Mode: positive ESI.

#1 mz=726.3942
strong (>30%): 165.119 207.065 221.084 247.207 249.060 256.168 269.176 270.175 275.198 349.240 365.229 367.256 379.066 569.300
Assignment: Best formula C41H49F2N7O3 as [M+H]+; not identified further. tR 257 s.
Peak formulas, by exact mass: 165.119: C7H15F2N2+ | 247.207: C14H28FO2+

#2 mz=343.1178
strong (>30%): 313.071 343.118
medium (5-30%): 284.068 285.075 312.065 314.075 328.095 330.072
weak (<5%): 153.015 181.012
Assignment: Tentative: 6-Demethoxytangeretin (C19H18O6, [M+H]+), COc1ccc(-c2cc(=O)c3c(OC)cc(OC)c(OC)c3o2)cc1, or a close isomer. tR 292 s.
Peak formulas, by exact mass: 181.012: C8H5O5+ (loss of C11H14O) | 285.075: C16H13O5+ (loss of C3H6O) | 313.071: C17H13O6+ (loss of C2H6) | 343.118: precursor

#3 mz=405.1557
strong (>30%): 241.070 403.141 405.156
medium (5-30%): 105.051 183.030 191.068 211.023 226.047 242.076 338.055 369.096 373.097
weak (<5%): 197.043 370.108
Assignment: Likely formula C21H24O8 ([M+H]+, ion C21H25O8+). Confidence 0.91. tR 308 s.
Ranked candidates for C21H24O8 [M+H]+: 0.44 Citromitin, COc1ccc(C2CC(=O)c3c(OC)c(OC)c(OC)c(OC)c3O2)cc1OC | 0.08 COc1c(C)cc(C2CC(=O)c3c(OC)c(OC)c(OC)c(OC)c3O2)cc1O | 0.48 other
Peak formulas, by exact mass: 183.030: C8H7O5+ | 191.068: C11H11O3+ | 197.043: C9H9O5+ | 211.023: C9H7O6+ (loss of C12H18O2) | 241.070: C11H13O6+ (loss of C10H12O2) | 405.156: precursor

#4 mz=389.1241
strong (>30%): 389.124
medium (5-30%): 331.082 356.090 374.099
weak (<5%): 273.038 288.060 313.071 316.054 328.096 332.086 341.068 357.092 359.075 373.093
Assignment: C20H20O8, [M+H]+: Artemetin or an isomer (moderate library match). COc1ccc(-c2oc3cc(OC)c(OC)c(O)c3c(=O)c2OC)cc1OC. tR 321 s.
Peak formulas, by exact mass: 313.071: C17H13O6+ (loss of C3H8O2) | 331.082: C17H15O7+ (loss of C3H6O) | 359.075: C18H15O8+ (loss of C2H6) | 373.093: C19H17O8+ (loss of CH4) | 389.124: precursor

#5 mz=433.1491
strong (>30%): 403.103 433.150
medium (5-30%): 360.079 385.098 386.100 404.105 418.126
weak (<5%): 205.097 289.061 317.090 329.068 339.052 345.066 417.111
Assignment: Likely formula C22H24O9 ([M+H]+, ion C22H25O9+). Class: Flavonoids. Confidence 0.92. tR 329 s.
Ranked candidates for C22H24O9 [M+H]+: 0.10 Agecorynin C, COc1cc(OC)c(-c2cc(=O)c3c(OC)c(OC)c(OC)c(OC)c3o2)cc1OC | 0.04 2-(3,5-dimethoxyphenyl)-3,5,6,7,8-pentamethoxychromen-4-one, COc1cc(OC)cc(-c2oc3c(OC)c(OC)c(OC)c(OC)c3c(=O)c2OC)c1 | 0.86 other
Peak formulas, by exact mass: 403.103: C20H19O9+ (loss of C2H6) | 433.150: precursor

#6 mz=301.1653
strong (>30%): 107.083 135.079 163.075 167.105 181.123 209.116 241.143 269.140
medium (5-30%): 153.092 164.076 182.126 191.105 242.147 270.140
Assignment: Likely formula C15H24O6 ([M+H]+, ion C15H25O6+). Confidence 0.96. tR 339 s.
Peak formulas, by exact mass: 135.079: C9H11O+ (loss of C6H14O5) | 153.092: C9H13O2+ (loss of C6H12O4) | 163.075: C10H11O2+ (loss of C5H14O4) | 167.105: C10H15O2+ (loss of C5H10O4) | 181.123: C11H17O2+ (loss of C4H8O4) | 191.105: C12H15O2+ (loss of C3H10O4) | 209.116: C12H17O3+ (loss of C3H8O3) | 241.143: C13H21O4+ (loss of C2H4O2)

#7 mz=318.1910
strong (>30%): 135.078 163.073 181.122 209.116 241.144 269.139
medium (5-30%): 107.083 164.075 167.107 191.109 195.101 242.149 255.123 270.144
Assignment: Likely formula C15H24O6 ([M+NH4]+, ion C15H28NO6+). Confidence 0.96. tR 347 s.
Peak formulas, by exact mass: 163.073: C10H11O2+ (loss of C5H17NO4) | 167.107: C10H15O2+ (loss of C5H13NO4) | 181.122: C11H17O2+ (loss of C4H11NO4) | 209.116: C12H17O3+ (loss of C3H11NO3) | 241.144: C13H21O4+ (loss of C2H7NO2) | 255.123: C13H19O5+ (loss of C2H9NO) | 269.139: C14H21O5+ (loss of CH7NO)

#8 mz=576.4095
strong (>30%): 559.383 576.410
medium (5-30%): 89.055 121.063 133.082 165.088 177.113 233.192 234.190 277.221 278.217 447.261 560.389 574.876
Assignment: Ion formula C30H58NO9+; adduct and structure open. Confidence 1.00. tR 449 s.
Peak formulas, by exact mass: 121.063: C8H9O+ | 447.261: C22H39O9+ (loss of C8H19N) | 559.383: C30H55O9+ (loss of NH3) | 576.410: precursor

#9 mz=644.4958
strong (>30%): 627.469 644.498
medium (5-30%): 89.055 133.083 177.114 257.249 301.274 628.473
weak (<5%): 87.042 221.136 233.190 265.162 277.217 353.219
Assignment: Likely formula C32H66O11 ([M+NH4]+, ion C32H70NO11+). Class: Organooxygen compounds. Confidence 0.91. tR 503 s.
Ranked candidates for C32H66O11 [M+NH4]+: 0.51 CCCCCCCCCCCCOCCOCCOCCOCCOCCOCCOCCOCCOCCOCCO | 0.49 other
Peak formulas, by exact mass: 221.136: C10H21O5+ | 233.190: C16H25O+ | 257.249: C16H33O2+ | 265.162: C12H25O6+ | 277.217: C18H29O2+ | 301.274: C18H37O3+ | 627.469: C32H67O11+ (loss of NH3) | 644.498: precursor

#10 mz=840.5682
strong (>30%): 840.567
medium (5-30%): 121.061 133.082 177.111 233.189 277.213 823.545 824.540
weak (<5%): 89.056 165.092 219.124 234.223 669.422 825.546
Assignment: Ion formula C42H82NO15+; adduct and structure open. Confidence 0.94. tR 694 s.
Peak formulas, by exact mass: 165.092: C10H13O2+ | 177.111: C8H17O4+ | 233.189: C16H25O+ | 234.223: C16H28N+ | 277.213: C18H29O2+ | 823.545: C42H79O15+ (loss of NH3) | 824.540: C41H78NO15+ (loss of CH4) | 840.567: precursor

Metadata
Species: Citrus sinensis
Acquired on: maXis 4G
Study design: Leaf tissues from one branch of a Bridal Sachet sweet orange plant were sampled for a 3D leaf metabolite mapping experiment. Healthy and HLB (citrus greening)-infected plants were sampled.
Run details: material: leaf; extract: ethanol (100%)
Study: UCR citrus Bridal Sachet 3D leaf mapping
